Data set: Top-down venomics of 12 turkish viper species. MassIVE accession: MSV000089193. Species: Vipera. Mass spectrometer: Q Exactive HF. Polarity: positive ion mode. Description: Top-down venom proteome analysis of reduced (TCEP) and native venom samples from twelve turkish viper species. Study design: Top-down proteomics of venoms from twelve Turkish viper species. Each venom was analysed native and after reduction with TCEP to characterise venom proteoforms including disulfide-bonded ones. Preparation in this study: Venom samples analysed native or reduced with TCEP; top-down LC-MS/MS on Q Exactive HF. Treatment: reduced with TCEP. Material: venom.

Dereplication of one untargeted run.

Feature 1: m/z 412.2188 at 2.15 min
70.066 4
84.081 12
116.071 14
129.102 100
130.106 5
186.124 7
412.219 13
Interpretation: Likely formula C18H29N5O6 ([M+H]+, ion C18H30N5O6+). Class: Polypeptides. (p = 0.99).
Chance of each structure for C18H29N5O6 [M+H]+: NCCCCC(NC(=O)CNC(=O)C1CCC(=O)N1)C(=O)N1CCCC1C(=O)O (in silico), p=0.14; something else, p=0.86
Assigned peaks: m/z 412.219 precursor; m/z 186.124 C8H16N3O2+; m/z 116.071 C5H10NO2+; m/z 84.081 C5H10N+; m/z 70.066 C4H8N+

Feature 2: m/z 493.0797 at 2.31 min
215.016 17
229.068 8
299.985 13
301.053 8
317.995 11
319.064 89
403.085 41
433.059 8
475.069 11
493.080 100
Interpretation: Likely formula C16H22O16 ([M+Na]+, ion C16H22NaO16+). Class: Carboxylic acids and derivatives. (p = 0.98).
Chance of each structure for C16H22O16 [M+Na]+: O=C(O)CC(O)(CC(=O)OCC(O)C(O)COC(=O)CC(O)(CC(=O)O)C(=O)O)C(=O)O (in silico), p=0.18; O=C(O)CC(O)(CC(=O)OCC(O)C(CO)OC(=O)CC(O)(CC(=O)O)C(=O)O)C(=O)O (in silico), p=0.03; something else, p=0.79
Assigned peaks: m/z 493.080 precursor; m/z 475.069 C16H20NaO15+ loss of H2O; m/z 433.059 C14H18NaO14+ loss of C2H4O2; m/z 403.085 C14H20NaO12+ loss of C2H2O4; m/z 319.064 C10H16NaO10+; m/z 301.053 C10H14NaO9+; m/z 229.068 C8H14NaO6+; m/z 215.016 C6H8NaO7+

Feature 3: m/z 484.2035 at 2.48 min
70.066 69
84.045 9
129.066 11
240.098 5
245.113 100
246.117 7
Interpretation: Ion formula C20H30N5O9+; adduct and structure open. Class: Polypeptides. (p = 1.00).
Assigned peaks: m/z 245.113 C10H17N2O5+; m/z 240.098 C10H14N3O4+; m/z 129.066 C5H9N2O2+; m/z 84.045 C4H6NO+; m/z 70.066 C4H8N+

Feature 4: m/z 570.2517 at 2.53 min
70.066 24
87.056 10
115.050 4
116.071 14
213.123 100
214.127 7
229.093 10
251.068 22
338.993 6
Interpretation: Likely formula C23H35N7O10 ([M+H]+, ion C23H36N7O10+). Class: Polypeptides. (p = 0.97).
Assigned peaks: m/z 251.068 C12H7N6O+; m/z 229.093 C8H13N4O4+; m/z 213.123 C10H17N2O3+; m/z 116.071 C5H10NO2+; m/z 115.050 C4H7N2O2+; m/z 87.056 C3H7N2O+; m/z 70.066 C4H8N+

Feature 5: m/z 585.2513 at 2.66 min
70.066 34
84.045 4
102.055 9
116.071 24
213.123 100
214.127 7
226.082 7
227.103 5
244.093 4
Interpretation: Likely formula C24H36N6O11 ([M+H]+, ion C24H37N6O11+). Class: Polypeptides. (p = 0.99).
Chance of each structure for C24H36N6O11 [M+H]+: NC(=O)CC(NC(=O)C(N)CCC(=O)O)C(=O)NC(CCC(=O)O)C(=O)N1CCCC1C(=O)N1CCCC1C(=O)O (in silico), p=0.20; something else, p=0.80
Assigned peaks: m/z 244.093 C9H14N3O5+; m/z 227.103 C10H15N2O4+; m/z 226.082 C9H12N3O4+; m/z 213.123 C10H17N2O3+; m/z 116.071 C5H10NO2+; m/z 102.055 C4H8NO2+; m/z 84.045 C4H6NO+; m/z 70.066 C4H8N+

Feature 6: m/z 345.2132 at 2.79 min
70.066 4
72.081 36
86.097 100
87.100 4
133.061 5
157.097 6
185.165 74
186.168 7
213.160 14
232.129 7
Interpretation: Likely formula C15H28N4O5 ([M+H]+, ion C15H29N4O5+). Class: Polypeptides. (p = 0.97).
Chance of each structure for C15H28N4O5 [M+H]+: Val-Leu-Asn, CC(C)CC(NC(=O)C(N)C(C)C)C(=O)NC(CC(N)=O)C(=O)O, p=0.21; Val-Ile-Asn, CCC(C)C(NC(=O)C(N)C(C)C)C(=O)NC(CC(N)=O)C(=O)O, p=0.08; something else, p=0.71
Assigned peaks: m/z 232.129 C9H18N3O4+; m/z 213.160 C11H21N2O2+; m/z 185.165 C10H21N2O+; m/z 157.097 C7H13N2O2+; m/z 133.061 C4H9N2O3+; m/z 86.097 C5H12N+; m/z 72.081 C4H10N+; m/z 70.066 C4H8N+

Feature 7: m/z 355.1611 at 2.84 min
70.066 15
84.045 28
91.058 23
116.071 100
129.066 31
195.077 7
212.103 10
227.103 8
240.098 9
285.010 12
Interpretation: Likely formula C15H22N4O6 ([M+H]+, ion C15H23N4O6+). (p = 0.99).
Chance of each structure for C15H22N4O6 [M+H]+: NC(=O)CCC(NC(=O)C1CCC(=O)N1)C(=O)N1CCCC1C(=O)O (in silico), p=0.11; something else, p=0.89
Assigned peaks: m/z 240.098 C10H14N3O4+; m/z 227.103 C10H15N2O4+; m/z 212.103 C9H14N3O3+; m/z 195.077 C9H11N2O3+; m/z 129.066 C5H9N2O2+; m/z 116.071 C5H10NO2+; m/z 84.045 C4H6NO+; m/z 70.066 C4H8N+

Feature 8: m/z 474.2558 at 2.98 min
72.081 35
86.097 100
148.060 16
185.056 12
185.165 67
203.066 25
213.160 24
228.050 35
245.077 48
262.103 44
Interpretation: Likely formula C20H35N5O8 ([M+H]+, ion C20H36N5O8+). Class: Polypeptides. (p = 0.99).
Chance of each structure for C20H35N5O8 [M+H]+: CC(C)CC(NC(=O)C(N)C(C)C)C(=O)NC(CC(N)=O)C(=O)NC(CCC(=O)O)C(=O)O (in silico), p=0.13; something else, p=0.87
Assigned peaks: m/z 262.103 C9H16N3O6+; m/z 245.077 C9H13N2O6+; m/z 228.050 C9H10NO6+; m/z 213.160 C11H21N2O2+; m/z 203.066 C7H11N2O5+; m/z 185.165 C10H21N2O+; m/z 185.056 C7H9N2O4+; m/z 148.060 C5H10NO4+; m/z 86.097 C5H12N+; m/z 72.081 C4H10N+

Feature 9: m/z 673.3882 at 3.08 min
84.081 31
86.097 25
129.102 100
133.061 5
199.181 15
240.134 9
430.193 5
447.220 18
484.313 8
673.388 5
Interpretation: Likely formula C29H52N8O10 ([M+H]+, ion C29H53N8O10+). Class: Carboxylic acids and derivatives. (p = 0.99).
Assigned peaks: m/z 673.388 precursor; m/z 447.220 C17H31N6O8+; m/z 430.193 C17H28N5O8+; m/z 240.134 C11H18N3O3+; m/z 199.181 C11H23N2O+; m/z 133.061 C4H9N2O3+; m/z 86.097 C5H12N+; m/z 84.081 C5H10N+

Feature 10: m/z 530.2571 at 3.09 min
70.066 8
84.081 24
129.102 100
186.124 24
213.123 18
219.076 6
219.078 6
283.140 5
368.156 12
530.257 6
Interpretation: Likely formula C21H35N7O9 ([M+H]+, ion C21H36N7O9+). Class: Carboxylic acids and derivatives. (p = 0.97).
Assigned peaks: m/z 530.257 precursor; m/z 368.156 C15H22N5O6+; m/z 283.140 C12H19N4O4+; m/z 219.076 C11H11N2O3+; m/z 213.123 C10H17N2O3+; m/z 186.124 C8H16N3O2+; m/z 84.081 C5H10N+; m/z 70.066 C4H8N+

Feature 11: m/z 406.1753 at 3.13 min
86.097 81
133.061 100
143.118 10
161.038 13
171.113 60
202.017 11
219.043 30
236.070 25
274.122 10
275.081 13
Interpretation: Likely formula C15H27N5O6S ([M+H]+, ion C15H28N5O6S+). Class: Polypeptides. (p = 1.00).
Assigned peaks: m/z 275.081 C9H15N4O4S+; m/z 274.122 C11H20N3O3S+; m/z 236.070 C7H14N3O4S+; m/z 202.017 C7H8NO4S+; m/z 171.113 C8H15N2O2+; m/z 143.118 C7H15N2O+; m/z 133.061 C4H9N2O3+; m/z 86.097 C5H12N+

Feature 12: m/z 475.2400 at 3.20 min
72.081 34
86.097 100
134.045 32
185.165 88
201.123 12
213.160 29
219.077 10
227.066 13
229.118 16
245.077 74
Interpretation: Likely formula C20H34N4O9 ([M+H]+, ion C20H35N4O9+). Class: Polypeptides. (p = 0.99).
Assigned peaks: m/z 245.077 C9H13N2O6+; m/z 229.118 C10H17N2O4+; m/z 227.066 C9H11N2O5+; m/z 219.077 C11H11N2O3+; m/z 213.160 C11H21N2O2+; m/z 201.123 C9H17N2O3+; m/z 185.165 C10H21N2O+; m/z 134.045 C4H8NO4+; m/z 86.097 C5H12N+; m/z 72.081 C4H10N+

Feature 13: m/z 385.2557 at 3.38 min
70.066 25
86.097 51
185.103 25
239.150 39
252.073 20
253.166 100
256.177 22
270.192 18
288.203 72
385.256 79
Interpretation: Likely formula C17H32N6O4 ([M+H]+, ion C17H33N6O4+). (p = 0.95).
Assigned peaks: m/z 385.256 precursor; m/z 288.203 C12H26N5O3+ loss of C5H7NO; m/z 270.192 C12H24N5O2+; m/z 256.177 C11H22N5O2+; m/z 253.166 C12H21N4O2+; m/z 239.150 C11H19N4O2+; m/z 185.103 C7H13N4O2+; m/z 86.097 C5H12N+; m/z 70.066 C4H8N+

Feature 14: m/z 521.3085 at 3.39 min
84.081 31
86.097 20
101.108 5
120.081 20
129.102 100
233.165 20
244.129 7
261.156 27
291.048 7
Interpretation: Likely formula C25H40N6O6 ([M+H]+, ion C25H41N6O6+). Class: Polypeptides. (p = 0.99).
Assigned peaks: m/z 261.156 C10H21N4O4+; m/z 244.129 C10H18N3O4+; m/z 233.165 C14H21N2O+; m/z 120.081 C8H10N+; m/z 101.108 C5H13N2+; m/z 86.097 C5H12N+; m/z 84.081 C5H10N+

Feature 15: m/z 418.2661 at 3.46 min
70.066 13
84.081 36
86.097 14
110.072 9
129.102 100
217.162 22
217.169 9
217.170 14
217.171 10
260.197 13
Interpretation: Likely formula C18H35N5O6 ([M+H]+, ion C18H36N5O6+). Class: Polypeptides. (p = 0.95).
Assigned peaks: m/z 260.197 C12H26N3O3+; m/z 217.170 C14H21N2+; m/z 110.072 C5H8N3+; m/z 86.097 C5H12N+; m/z 84.081 C5H10N+; m/z 70.066 C4H8N+

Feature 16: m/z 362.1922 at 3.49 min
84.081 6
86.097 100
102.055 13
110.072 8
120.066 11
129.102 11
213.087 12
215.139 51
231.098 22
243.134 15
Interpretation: Likely formula C15H27N3O7 ([M+H]+, ion C15H28N3O7+). Class: Polypeptides. (p = 0.98).
Chance of each structure for C15H27N3O7 [M+H]+: Leu-Glu-Thr, CC(C)CC(N)C(=O)NC(CCC(=O)O)C(=O)NC(C(=O)O)C(C)O, p=0.07; Ile-Glu-Thr, CCC(C)C(N)C(=O)NC(CCC(=O)O)C(=O)NC(C(=O)O)C(C)O, p=0.03; something else, p=0.90
Assigned peaks: m/z 243.134 C11H19N2O4+; m/z 231.098 C9H15N2O5+; m/z 215.139 C10H19N2O3+; m/z 213.087 C9H13N2O4+; m/z 120.066 C4H10NO3+; m/z 110.072 C5H8N3+; m/z 102.055 C4H8NO2+; m/z 86.097 C5H12N+; m/z 84.081 C5H10N+

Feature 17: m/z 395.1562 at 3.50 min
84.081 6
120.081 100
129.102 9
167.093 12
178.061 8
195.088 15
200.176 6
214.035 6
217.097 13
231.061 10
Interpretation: Likely formula C17H22N4O7 ([M+H]+, ion C17H23N4O7+). Class: Polypeptides. (p = 0.95).
Chance of each structure for C17H22N4O7 [M+H]+: Phe-Asn-Asp, NC(=O)CC(NC(=O)C(N)Cc1ccccc1)C(=O)NC(CC(=O)O)C(=O)O, p=0.52; something else, p=0.48
Assigned peaks: m/z 231.061 C8H11N2O6+; m/z 217.097 C12H13N2O2+; m/z 214.035 C8H8NO6+; m/z 195.088 C8H11N4O2+; m/z 178.061 C8H8N3O2+; m/z 167.093 C7H11N4O+; m/z 120.081 C8H10N+; m/z 84.081 C5H10N+

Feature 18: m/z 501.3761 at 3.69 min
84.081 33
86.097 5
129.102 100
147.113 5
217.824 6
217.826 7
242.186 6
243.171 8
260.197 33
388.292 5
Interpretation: Likely formula C24H48N6O5 ([M+H]+, ion C24H49N6O5+). Class: Polypeptides. (p = 0.91).
Assigned peaks: m/z 388.292 C18H38N5O4+; m/z 260.197 C12H26N3O3+; m/z 243.171 C12H23N2O3+; m/z 242.186 C12H24N3O2+; m/z 147.113 C6H15N2O2+; m/z 86.097 C5H12N+; m/z 84.081 C5H10N+

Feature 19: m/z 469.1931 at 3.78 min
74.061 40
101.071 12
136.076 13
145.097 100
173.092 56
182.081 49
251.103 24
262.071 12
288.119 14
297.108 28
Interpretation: Likely formula C20H28N4O9 ([M+H]+, ion C20H29N4O9+). Class: Polypeptides. (p = 0.99).
Chance of each structure for C20H28N4O9 [M+H]+: CC(NC(=O)C(N)C(C)O)C(=O)NC(CC(=O)O)C(=O)NC(Cc1ccc(O)cc1)C(=O)O (in silico), p=0.16; something else, p=0.84
Assigned peaks: m/z 297.108 C13H17N2O6+; m/z 288.119 C11H18N3O6+; m/z 262.071 C13H12NO5+; m/z 251.103 C12H15N2O4+; m/z 182.081 C9H12NO3+; m/z 173.092 C7H13N2O3+; m/z 145.097 C6H13N2O2+; m/z 136.076 C8H10NO+; m/z 101.071 C4H9N2O+; m/z 74.061 C3H8NO+

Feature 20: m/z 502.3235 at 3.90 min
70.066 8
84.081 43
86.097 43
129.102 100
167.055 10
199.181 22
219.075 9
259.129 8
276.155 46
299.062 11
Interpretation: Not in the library, but it fragments like isoleucylisoleucyllysine (CCC(C)C(N)C(=O)NC(C(=O)NC(CCCCN)C(=O)O)C(C)CC) offset by +129.0426 = +C5H7NO3. Formula C23H43N5O7, [M+H]+. Treat the relationship as a lead only.
Assigned peaks: m/z 276.155 C11H22N3O5+; m/z 259.129 C11H19N2O5+; m/z 199.181 C11H23N2O+; m/z 86.097 C5H12N+; m/z 84.081 C5H10N+; m/z 70.066 C4H8N+

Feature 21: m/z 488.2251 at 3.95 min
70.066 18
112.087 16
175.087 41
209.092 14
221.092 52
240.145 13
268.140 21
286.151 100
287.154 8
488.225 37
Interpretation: Likely formula C22H29N7O6 ([M+H]+, ion C22H30N7O6+). (p = 0.94).
Chance of each structure for C22H29N7O6 [M+H]+: N=C(N)NCCCC(NC(=O)C1CCC(=O)N1)C(=O)NC(Cc1c[nH]c2ccc(O)cc12)C(=O)O (in silico), p=0.21; something else, p=0.79
Assigned peaks: m/z 488.225 precursor; m/z 286.151 C11H20N5O4+; m/z 268.140 C11H18N5O3+; m/z 240.145 C10H18N5O2+; m/z 221.092 C11H13N2O3+; m/z 209.092 C10H13N2O3+; m/z 175.087 C10H11N2O+; m/z 112.087 C5H10N3+; m/z 70.066 C4H8N+

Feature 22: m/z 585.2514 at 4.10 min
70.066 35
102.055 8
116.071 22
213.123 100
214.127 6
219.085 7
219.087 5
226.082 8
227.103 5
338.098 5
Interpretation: Likely formula C24H36N6O11 ([M+H]+, ion C24H37N6O11+). Class: Polypeptides. (p = 0.98).
Chance of each structure for C24H36N6O11 [M+H]+: NC(=O)CC(NC(=O)C(N)CCC(=O)O)C(=O)NC(CCC(=O)O)C(=O)N1CCCC1C(=O)N1CCCC1C(=O)O (in silico), p=0.20; something else, p=0.80
Assigned peaks: m/z 338.098 C14H16N3O7+; m/z 227.103 C10H15N2O4+; m/z 226.082 C9H12N3O4+; m/z 213.123 C10H17N2O3+; m/z 116.071 C5H10NO2+; m/z 102.055 C4H8NO2+; m/z 70.066 C4H8N+

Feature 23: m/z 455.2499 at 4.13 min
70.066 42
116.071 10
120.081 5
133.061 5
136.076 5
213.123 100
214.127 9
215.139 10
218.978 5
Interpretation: Ion formula C21H35N4O7+; adduct and structure open. Class: Polypeptides. (p = 1.00).
Assigned peaks: m/z 215.139 C10H19N2O3+; m/z 213.123 C10H17N2O3+; m/z 136.076 C8H10NO+; m/z 133.061 C4H9N2O3+; m/z 120.081 C8H10N+; m/z 116.071 C5H10NO2+; m/z 70.066 C4H8N+

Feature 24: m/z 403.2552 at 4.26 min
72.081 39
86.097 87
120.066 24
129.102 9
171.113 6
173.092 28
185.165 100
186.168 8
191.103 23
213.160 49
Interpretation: Likely formula C18H34N4O6 ([M+H]+, ion C18H35N4O6+). (p = 0.94).
Assigned peaks: m/z 213.160 C11H21N2O2+; m/z 191.103 C7H15N2O4+; m/z 185.165 C10H21N2O+; m/z 173.092 C7H13N2O3+; m/z 171.113 C8H15N2O2+; m/z 120.066 C4H10NO3+; m/z 86.097 C5H12N+; m/z 72.081 C4H10N+

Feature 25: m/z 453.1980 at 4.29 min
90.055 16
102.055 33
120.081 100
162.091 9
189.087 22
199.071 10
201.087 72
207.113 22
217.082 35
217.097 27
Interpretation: Likely formula C20H28N4O8 ([M+H]+, ion C20H29N4O8+). (p = 1.00).
Chance of each structure for C20H28N4O8 [M+H]+: CC(NC(=O)C(CCC(=O)O)NC(=O)C(CO)NC(=O)C(N)Cc1ccccc1)C(=O)O (in silico), p=0.15; something else, p=0.85
Assigned peaks: m/z 217.097 C12H13N2O2+; m/z 217.082 C8H13N2O5+; m/z 207.113 C11H15N2O2+; m/z 201.087 C8H13N2O4+; m/z 199.071 C8H11N2O4+; m/z 189.087 C7H13N2O4+; m/z 162.091 C10H12NO+; m/z 120.081 C8H10N+; m/z 102.055 C4H8NO2+; m/z 90.055 C3H8NO2+

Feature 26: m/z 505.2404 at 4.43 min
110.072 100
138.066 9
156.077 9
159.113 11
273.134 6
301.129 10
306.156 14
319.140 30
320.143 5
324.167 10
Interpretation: Likely formula C23H32N6O7 ([M+H]+, ion C23H33N6O7+). Class: Polypeptides. (p = 1.00).
Chance of each structure for C23H32N6O7 [M+H]+: CC(C)C(NC(=O)C(N)CO)C(=O)NC(Cc1cnc[nH]1)C(=O)NC(Cc1ccc(O)cc1)C(=O)O (in silico), p=0.18; something else, p=0.82
Assigned peaks: m/z 324.167 C14H22N5O4+; m/z 319.140 C15H19N4O4+; m/z 301.129 C15H17N4O3+; m/z 273.134 C14H17N4O2+; m/z 159.113 C7H15N2O2+; m/z 156.077 C6H10N3O2+; m/z 138.066 C6H8N3O+; m/z 110.072 C5H8N3+

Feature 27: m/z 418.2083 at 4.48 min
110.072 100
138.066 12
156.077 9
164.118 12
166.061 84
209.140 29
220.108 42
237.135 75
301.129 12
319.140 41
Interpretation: Likely formula C20H27N5O5 ([M+H]+, ion C20H28N5O5+). Class: Polypeptides. (p = 1.00).
Chance of each structure for C20H27N5O5 [M+H]+: CC(C)C(N)C(=O)NC(Cc1cnc[nH]1)C(=O)NC(Cc1ccc(O)cc1)C(=O)O, p=0.50; something else, p=0.50
Assigned peaks: m/z 319.140 C15H19N4O4+ loss of C5H9NO; m/z 301.129 C15H17N4O3+; m/z 237.135 C11H17N4O2+; m/z 220.108 C11H14N3O2+; m/z 209.140 C10H17N4O+; m/z 166.061 C7H8N3O2+; m/z 164.118 C9H14N3+; m/z 156.077 C6H10N3O2+; m/z 138.066 C6H8N3O+; m/z 110.072 C5H8N3+

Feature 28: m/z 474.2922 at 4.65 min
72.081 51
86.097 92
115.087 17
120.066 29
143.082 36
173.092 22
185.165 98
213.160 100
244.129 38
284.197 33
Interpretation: Likely formula C21H39N5O7 ([M+H]+, ion C21H40N5O7+). Class: Polypeptides. (p = 1.00).
Assigned peaks: m/z 284.197 C14H26N3O3+; m/z 244.129 C10H18N3O4+; m/z 213.160 C11H21N2O2+; m/z 185.165 C10H21N2O+; m/z 173.092 C7H13N2O3+; m/z 143.082 C6H11N2O2+; m/z 120.066 C4H10NO3+; m/z 115.087 C5H11N2O+; m/z 86.097 C5H12N+; m/z 72.081 C4H10N+

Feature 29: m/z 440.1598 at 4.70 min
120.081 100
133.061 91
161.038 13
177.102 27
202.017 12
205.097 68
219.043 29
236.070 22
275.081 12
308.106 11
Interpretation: Likely formula C18H25N5O6S ([M+H]+, ion C18H26N5O6S+). Class: Polypeptides. (p = 1.00).
Chance of each structure for C18H25N5O6S [M+H]+: NC(=O)CC(NC(=O)C(CS)NC(=O)CNC(=O)C(N)Cc1ccccc1)C(=O)O (in silico), p=0.16; something else, p=0.84
Assigned peaks: m/z 308.106 C14H18N3O3S+; m/z 205.097 C11H13N2O2+; m/z 202.017 C7H8NO4S+; m/z 177.102 C10H13N2O+; m/z 133.061 C4H9N2O3+; m/z 120.081 C8H10N+

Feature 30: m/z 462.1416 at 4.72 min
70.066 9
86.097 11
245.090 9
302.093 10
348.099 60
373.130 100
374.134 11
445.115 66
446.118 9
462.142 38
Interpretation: Likely formula C18H25N5O6S ([M+Na]+, ion C18H25N5NaO6S+). Class: Polypeptides. (p = 1.00).
Assigned peaks: m/z 462.142 precursor; m/z 445.115 C18H22N4NaO6S+ loss of NH3; m/z 373.130 C16H22N4NaO3S+ loss of C2H3NO3; m/z 348.099 C14H19N3NaO4S+; m/z 302.093 C13H17N3NaO2S+; m/z 245.090 C11H14N2NaO3+; m/z 86.097 C5H12N+; m/z 70.066 C4H8N+
